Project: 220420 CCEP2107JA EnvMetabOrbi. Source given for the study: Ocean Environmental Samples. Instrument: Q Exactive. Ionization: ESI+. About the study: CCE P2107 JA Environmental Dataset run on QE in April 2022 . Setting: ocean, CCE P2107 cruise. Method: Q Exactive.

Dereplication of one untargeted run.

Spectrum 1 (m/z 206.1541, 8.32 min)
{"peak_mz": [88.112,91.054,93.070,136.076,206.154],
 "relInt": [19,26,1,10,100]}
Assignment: Ion C13H20NO+, likely [M+H]+ of C13H19NO; structure open. Likely class: Benzene and substituted derivatives.
Candidates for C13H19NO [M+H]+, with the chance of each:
N-pentyl-2-phenylacetamide, CCCCCNC(=O)Cc1ccccc1 9%
N-(2-methylbutyl)-2-phenylacetamide, CCC(C)CNC(=O)Cc1ccccc1 7%
not listed 84%
Peaks:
88.112 C5H14N+
91.054 C7H7+
93.070 C7H9+
136.076 C8H10NO+ (C5H10 lost)
206.154 C13H20NO+ precursor

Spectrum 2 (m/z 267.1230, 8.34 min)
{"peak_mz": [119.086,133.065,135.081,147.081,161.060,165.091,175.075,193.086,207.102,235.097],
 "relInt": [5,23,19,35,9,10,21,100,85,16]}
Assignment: Ion formula C14H19O5+; adduct and structure open.
Peaks:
119.086 C9H11+
133.065 C9H9O+
135.081 C9H11O+
147.081 C10H11O+
161.060 C10H9O2+
165.091 C10H13O2+
175.075 C11H11O2+ (C3H8O3 lost)
193.086 C11H13O3+ (C3H6O2 lost)
207.102 C12H15O3+ (C2H4O2 lost)
235.097 C13H15O4+ (CH4O lost)

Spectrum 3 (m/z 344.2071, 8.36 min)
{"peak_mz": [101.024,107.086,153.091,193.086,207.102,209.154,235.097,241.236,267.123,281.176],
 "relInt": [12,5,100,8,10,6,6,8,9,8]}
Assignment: Ion C17H30NO6+, likely [M+NH4]+ of C17H26O6; structure open.
Peaks:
101.024 C4H5O3+
107.086 C8H11+
153.091 C9H13O2+
209.154 C13H21O2+
267.123 C14H19O5+ (C3H11NO lost)
281.176 C16H25O4+ (CH5NO2 lost)

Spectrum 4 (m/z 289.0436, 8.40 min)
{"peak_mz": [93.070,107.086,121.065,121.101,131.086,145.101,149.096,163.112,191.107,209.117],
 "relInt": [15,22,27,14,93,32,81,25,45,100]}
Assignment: Ion C12H18BrO3+, likely [M+H]+ of C12H17BrO3; structure open.
Peaks:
93.070 C7H9+
107.086 C8H11+
121.065 C8H9O+
121.101 C9H13+
131.086 C10H11+
145.101 C11H13+
149.096 C10H13O+
163.112 C11H15O+
191.107 C12H15O2+ (H3BrO lost)
209.117 C12H17O3+ (HBr lost)

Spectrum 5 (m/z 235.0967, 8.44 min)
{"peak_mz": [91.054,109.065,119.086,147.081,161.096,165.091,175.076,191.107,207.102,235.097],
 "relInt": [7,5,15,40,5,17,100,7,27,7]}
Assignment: Ion formula C13H15O4+; adduct and structure open.
Peaks:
91.054 C7H7+
109.065 C7H9O+
119.086 C9H11+
147.081 C10H11O+ (C3H4O3 lost)
161.096 C11H13O+ (C2H2O3 lost)
165.091 C10H13O2+ (C3H2O2 lost)
175.076 C11H11O2+ (C2H4O2 lost)
191.107 C12H15O2+ (CO2 lost)
207.102 C12H15O3+ (CO lost)
235.097 C13H15O4+ precursor

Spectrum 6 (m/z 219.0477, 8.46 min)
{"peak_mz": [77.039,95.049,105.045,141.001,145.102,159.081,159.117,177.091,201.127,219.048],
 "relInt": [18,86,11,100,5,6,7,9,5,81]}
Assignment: Diphenylsulfone, O=S(=O)(c1ccccc1)c1ccccc1; C12H10O2S, [M+H]+. No standard was run. Likely class: Benzene and substituted derivatives.
Candidates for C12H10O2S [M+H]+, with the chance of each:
Diphenylsulfone, O=S(=O)(c1ccccc1)c1ccccc1 91%
not listed 9%
Peaks:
77.039 C6H5+ phenyl
95.049 C6H7O+
141.001 C6H5O2S+ (C6H6 lost)
159.081 C11H11O+ (COS lost)
219.048 C12H11O2S+ precursor

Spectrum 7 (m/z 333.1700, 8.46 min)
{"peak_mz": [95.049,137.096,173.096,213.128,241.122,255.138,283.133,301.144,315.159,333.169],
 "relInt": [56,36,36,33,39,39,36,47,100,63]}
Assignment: Ion formula C19H25O5+; adduct and structure open.
Peaks:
95.049 C6H7O+
137.096 C9H13O+
173.096 C12H13O+
213.128 C15H17O+
241.122 C16H17O2+ (C3H8O3 lost)
255.138 C17H19O2+ (C2H6O3 lost)
283.133 C18H19O3+ (CH6O2 lost)
301.144 C18H21O4+ (CH4O lost)
315.159 C19H23O4+ (H2O lost)
333.169 C19H25O5+ precursor

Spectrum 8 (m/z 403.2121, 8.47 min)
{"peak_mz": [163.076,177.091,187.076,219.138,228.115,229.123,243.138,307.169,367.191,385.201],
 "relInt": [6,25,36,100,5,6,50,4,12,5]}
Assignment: Ion formula C23H31O6+; adduct and structure open.
Peaks:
163.076 C10H11O2+
177.091 C11H13O2+
187.076 C12H11O2+
219.138 C14H19O2+
229.123 C15H17O2+
243.138 C16H19O2+
307.169 C21H23O2+ (C2H8O4 lost)
367.191 C23H27O4+ (2 H2O lost)
385.201 C23H29O5+ (H2O lost)

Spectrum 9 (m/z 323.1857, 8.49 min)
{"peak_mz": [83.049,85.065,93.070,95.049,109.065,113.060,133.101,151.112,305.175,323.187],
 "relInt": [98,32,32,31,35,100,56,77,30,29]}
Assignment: Ion formula C18H27O5+; adduct and structure open.
Peaks:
83.049 C5H7O+
85.065 C5H9O+
93.070 C7H9+
95.049 C6H7O+
109.065 C7H9O+
113.060 C6H9O2+
133.101 C10H13+
151.112 C10H15O+
305.175 C18H25O4+ (H2O lost)
323.187 C18H27O5+ precursor

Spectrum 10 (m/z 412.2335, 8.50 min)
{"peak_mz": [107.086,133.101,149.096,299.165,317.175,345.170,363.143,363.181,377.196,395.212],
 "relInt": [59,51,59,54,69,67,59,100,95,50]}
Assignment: Ion C21H34NO7+, likely [M+NH4]+ of C21H30O7; structure open.
Peaks:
107.086 C8H11+
133.101 C10H13+
149.096 C10H13O+
299.165 C19H23O3+
317.175 C19H25O4+ (C2H9NO3 lost)
345.170 C20H25O5+ (CH9NO2 lost)
363.181 C20H27O6+ (CH7NO lost)
377.196 C21H29O6+ (H2O + NH3 lost)

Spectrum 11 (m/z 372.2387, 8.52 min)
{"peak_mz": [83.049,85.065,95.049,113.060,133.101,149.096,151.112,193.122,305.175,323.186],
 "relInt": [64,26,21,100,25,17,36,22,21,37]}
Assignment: Ion C19H34NO6+, likely [M+NH4]+ of C19H30O6; structure open.
Peaks:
83.049 C5H7O+
85.065 C5H9O+
95.049 C6H7O+
113.060 C6H9O2+
133.101 C10H13+
149.096 C10H13O+
151.112 C10H15O+
193.122 C12H17O2+
305.175 C18H25O4+ (CH9NO2 lost)
323.186 C18H27O5+ (CH7NO lost)

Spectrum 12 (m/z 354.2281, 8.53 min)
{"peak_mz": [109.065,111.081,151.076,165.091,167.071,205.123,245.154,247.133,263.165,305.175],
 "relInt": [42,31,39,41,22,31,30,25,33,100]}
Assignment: Ion C19H32NO5+, likely [M+NH4]+ of C19H28O5; structure open.
Peaks:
109.065 C7H9O+
111.081 C7H11O+
151.076 C9H11O2+
165.091 C10H13O2+
167.071 C9H11O3+
205.123 C13H17O2+
245.154 C16H21O2+
263.165 C16H23O3+ (C3H9NO2 lost)
305.175 C18H25O4+ (CH7NO lost)

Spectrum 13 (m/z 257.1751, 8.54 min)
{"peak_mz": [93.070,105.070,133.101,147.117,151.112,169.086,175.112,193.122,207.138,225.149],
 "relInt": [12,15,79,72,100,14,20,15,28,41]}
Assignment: Ion C14H25O4+, likely [M+H]+ of C14H24O4; structure open. Likely class: Fatty Acyls.
Peaks:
93.070 C7H9+
105.070 C8H9+
133.101 C10H13+
147.117 C11H15+
151.112 C10H15O+
169.086 C9H13O3+ (C5H12O lost)
175.112 C12H15O+ (C2H10O3 lost)
193.122 C12H17O2+ (C2H8O2 lost)
207.138 C13H19O2+ (CH6O2 lost)
225.149 C13H21O3+ (CH4O lost)

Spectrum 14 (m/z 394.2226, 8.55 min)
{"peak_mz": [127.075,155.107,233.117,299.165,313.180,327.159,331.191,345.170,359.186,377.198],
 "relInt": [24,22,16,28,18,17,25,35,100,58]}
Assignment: Ion C21H32NO6+, likely [M+NH4]+ of C21H28O6; structure open.
Peaks:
127.075 C7H11O2+
155.107 C9H15O2+
233.117 C14H17O3+
299.165 C19H23O3+ (C2H9NO3 lost)
313.180 C20H25O3+ (CH7NO3 lost)
327.159 C20H23O4+ (CH9NO2 lost)
331.191 C20H27O4+ (CH5NO2 lost)
345.170 C20H25O5+ (CH7NO lost)
359.186 C21H27O5+ (H2O + NH3 lost)

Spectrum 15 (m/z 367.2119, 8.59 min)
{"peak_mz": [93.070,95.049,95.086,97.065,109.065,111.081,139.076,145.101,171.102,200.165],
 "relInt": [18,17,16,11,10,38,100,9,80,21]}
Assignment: Ion formula C20H31O6+; adduct and structure open.
Peaks:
93.070 C7H9+
95.049 C6H7O+
95.086 C7H11+
97.065 C6H9O+
109.065 C7H9O+
111.081 C7H11O+
139.076 C8H11O2+
145.101 C11H13+
171.102 C9H15O3+

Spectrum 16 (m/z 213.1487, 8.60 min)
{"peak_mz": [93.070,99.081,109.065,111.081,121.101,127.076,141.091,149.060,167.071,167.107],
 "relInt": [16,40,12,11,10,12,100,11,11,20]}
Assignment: Ion formula C12H21O3+; adduct and structure open.
Peaks:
93.070 C7H9+
99.081 C6H11O+
109.065 C7H9O+
111.081 C7H11O+
121.101 C9H13+ (C3H8O3 lost)
127.076 C7H11O2+ (C5H10O lost)
141.091 C8H13O2+ (C4H8O lost)
167.107 C10H15O2+ (C2H6O lost)

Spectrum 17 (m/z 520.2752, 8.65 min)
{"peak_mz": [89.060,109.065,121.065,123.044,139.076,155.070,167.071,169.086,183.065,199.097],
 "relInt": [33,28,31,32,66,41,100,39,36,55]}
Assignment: Ion C24H42NO11+, likely [M+NH4]+ of C24H38O11; structure open.
Peaks:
89.060 C4H9O2+
109.065 C7H9O+
121.065 C8H9O+
123.044 C7H7O2+
139.076 C8H11O2+
155.070 C8H11O3+
167.071 C9H11O3+
169.086 C9H13O3+
183.065 C9H11O4+
199.097 C10H15O4+

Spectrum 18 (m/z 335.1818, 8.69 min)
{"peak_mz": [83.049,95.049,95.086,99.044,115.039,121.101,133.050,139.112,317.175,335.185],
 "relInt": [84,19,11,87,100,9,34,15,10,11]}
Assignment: Best formula C14H26N2O7 as [M+H]+; not identified further.
Peaks:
83.049 C5H7O+
95.049 C6H7O+
95.086 C7H11+
99.044 C5H7O2+
115.039 C5H7O3+
121.101 C9H13+
133.050 C5H9O4+
139.112 C9H15O+
335.185 C14H27N2O7+ precursor

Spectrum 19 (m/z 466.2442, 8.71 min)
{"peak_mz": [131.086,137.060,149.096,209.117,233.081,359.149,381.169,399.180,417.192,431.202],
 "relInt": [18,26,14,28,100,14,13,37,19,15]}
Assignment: Ion C24H36NO8+, likely [M+NH4]+ of C24H32O8; structure open.
Peaks:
131.086 C10H11+
137.060 C8H9O2+
149.096 C10H13O+
209.117 C12H17O3+
233.081 C13H13O4+
381.169 C23H25O5+ (CH11NO3 lost)
399.180 C23H27O6+ (CH9NO2 lost)
417.192 C23H29O7+ (CH7NO lost)

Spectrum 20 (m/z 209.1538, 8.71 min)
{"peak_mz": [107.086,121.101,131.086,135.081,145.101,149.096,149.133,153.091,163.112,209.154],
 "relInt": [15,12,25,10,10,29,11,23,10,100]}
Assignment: Ion formula C13H21O2+; adduct and structure open.
Peaks:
107.086 C8H11+
121.101 C9H13+ (C4H8O2 lost)
131.086 C10H11+ (C3H10O2 lost)
135.081 C9H11O+ (C4H10O lost)
145.101 C11H13+ (C2H8O2 lost)
149.096 C10H13O+ (C3H8O lost)
149.133 C11H17+ (C2H4O2 lost)
153.091 C9H13O2+ (C4H8 lost)
163.112 C11H15O+ (C2H6O lost)
209.154 C13H21O2+ precursor

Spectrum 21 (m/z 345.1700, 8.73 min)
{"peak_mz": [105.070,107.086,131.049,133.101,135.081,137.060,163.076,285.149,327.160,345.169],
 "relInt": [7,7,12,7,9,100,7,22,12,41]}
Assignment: Ion formula C20H25O5+; adduct and structure open.
Peaks:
105.070 C8H9+
107.086 C8H11+
131.049 C9H7O+
133.101 C10H13+
135.081 C9H11O+
137.060 C8H9O2+
163.076 C10H11O2+
285.149 C18H21O3+ (C2H4O2 lost)
327.160 C20H23O4+ (H2O lost)
345.169 C20H25O5+ precursor

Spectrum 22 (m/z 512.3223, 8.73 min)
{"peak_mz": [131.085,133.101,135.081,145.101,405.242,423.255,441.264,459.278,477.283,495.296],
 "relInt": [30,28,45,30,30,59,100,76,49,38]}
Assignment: Ion C27H46NO8+, likely [M+NH4]+ of C27H42O8; structure open.
Peaks:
131.085 C10H11+
133.101 C10H13+
135.081 C9H11O+
145.101 C11H13+
441.264 C27H37O5+ (H9NO3 lost)
495.296 C27H43O8+ (NH3 lost)

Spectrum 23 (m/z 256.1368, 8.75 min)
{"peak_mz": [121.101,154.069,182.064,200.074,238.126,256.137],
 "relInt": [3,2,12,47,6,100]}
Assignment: Ion formula C13H22NO2S+; adduct and structure open.
Peaks:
121.101 C9H13+
154.069 C8H12NS+
182.064 C9H12NOS+ (C4H10O lost)
200.074 C9H14NO2S+ (C4H8 lost)
238.126 C13H20NOS+ (H2O lost)
256.137 C13H22NO2S+ precursor

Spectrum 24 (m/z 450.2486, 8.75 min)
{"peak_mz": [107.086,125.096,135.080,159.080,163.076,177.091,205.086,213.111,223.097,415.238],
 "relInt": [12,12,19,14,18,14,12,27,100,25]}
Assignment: Ion C24H36NO7+, likely [M+NH4]+ of C24H32O7; structure open.
Peaks:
107.086 C8H11+
125.096 C8H13O+
135.080 C9H11O+
159.080 C11H11O+
163.076 C10H11O2+
177.091 C11H13O2+
205.086 C12H13O3+
213.111 C11H17O4+
223.097 C12H15O4+

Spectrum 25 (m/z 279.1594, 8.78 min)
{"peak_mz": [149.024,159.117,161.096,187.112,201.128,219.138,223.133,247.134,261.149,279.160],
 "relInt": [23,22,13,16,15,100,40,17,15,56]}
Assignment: Ion formula C16H23O4+; adduct and structure open.
Peaks:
149.024 C8H5O3+
159.117 C12H15+
161.096 C11H13O+
187.112 C13H15O+ (C3H8O3 lost)
201.128 C14H17O+ (C2H6O3 lost)
219.138 C14H19O2+ (C2H4O2 lost)
223.133 C13H19O3+ (C3H4O lost)
247.134 C15H19O3+ (CH4O lost)
261.149 C16H21O3+ (H2O lost)
279.160 C16H23O4+ precursor

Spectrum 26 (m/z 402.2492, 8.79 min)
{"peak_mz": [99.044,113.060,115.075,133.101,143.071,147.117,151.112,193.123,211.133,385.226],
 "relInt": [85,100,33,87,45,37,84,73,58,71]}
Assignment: Ion C20H36NO7+, likely [M+NH4]+ of C20H32O7; structure open.
Peaks:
99.044 C5H7O2+
113.060 C6H9O2+
115.075 C6H11O2+
133.101 C10H13+
143.071 C7H11O3+
147.117 C11H15+
151.112 C10H15O+
193.123 C12H17O2+
211.133 C12H19O3+

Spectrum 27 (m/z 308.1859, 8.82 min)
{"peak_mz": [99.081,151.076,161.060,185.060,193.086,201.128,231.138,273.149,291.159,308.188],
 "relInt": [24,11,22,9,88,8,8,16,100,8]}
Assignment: Ion C17H26NO4+, likely [M+NH4]+ of C17H22O4; structure open.
Peaks:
99.081 C6H11O+
151.076 C9H11O2+
161.060 C10H9O2+
193.086 C11H13O3+
201.128 C14H17O+
231.138 C15H19O2+ (C2H7NO2 lost)
273.149 C17H21O3+ (H2O + NH3 lost)
291.159 C17H23O4+ (NH3 lost)
308.188 C17H26NO4+ precursor

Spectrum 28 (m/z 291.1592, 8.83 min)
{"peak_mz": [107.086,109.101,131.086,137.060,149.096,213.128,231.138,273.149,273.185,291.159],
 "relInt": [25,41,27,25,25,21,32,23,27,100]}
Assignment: Ion formula C17H23O4+; adduct and structure open.
Peaks:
107.086 C8H11+
109.101 C8H13+
131.086 C10H11+
137.060 C8H9O2+
149.096 C10H13O+
213.128 C15H17O+ (C2H6O3 lost)
231.138 C15H19O2+ (C2H4O2 lost)
273.149 C17H21O3+ (H2O lost)
291.159 C17H23O4+ precursor

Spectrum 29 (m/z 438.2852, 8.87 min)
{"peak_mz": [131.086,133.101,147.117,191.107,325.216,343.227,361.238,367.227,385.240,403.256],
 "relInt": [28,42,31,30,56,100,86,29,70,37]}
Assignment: Ion C24H40NO6+, likely [M+NH4]+ of C24H36O6; structure open.
Peaks:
131.086 C10H11+
133.101 C10H13+
147.117 C11H15+
191.107 C12H15O2+
325.216 C22H29O2+
343.227 C22H31O3+ (C2H9NO3 lost)
361.238 C22H33O4+ (C2H7NO2 lost)
367.227 C24H31O3+ (H9NO3 lost)

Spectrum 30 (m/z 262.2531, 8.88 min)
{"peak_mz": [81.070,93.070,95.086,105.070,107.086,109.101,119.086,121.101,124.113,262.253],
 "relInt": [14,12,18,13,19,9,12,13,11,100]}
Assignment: Ion formula C18H32N+; adduct and structure open.
Peaks:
81.070 C6H9+
93.070 C7H9+
95.086 C7H11+
105.070 C8H9+
107.086 C8H11+
109.101 C8H13+
119.086 C9H11+
121.101 C9H13+
124.113 C8H14N+
262.253 C18H32N+ precursor
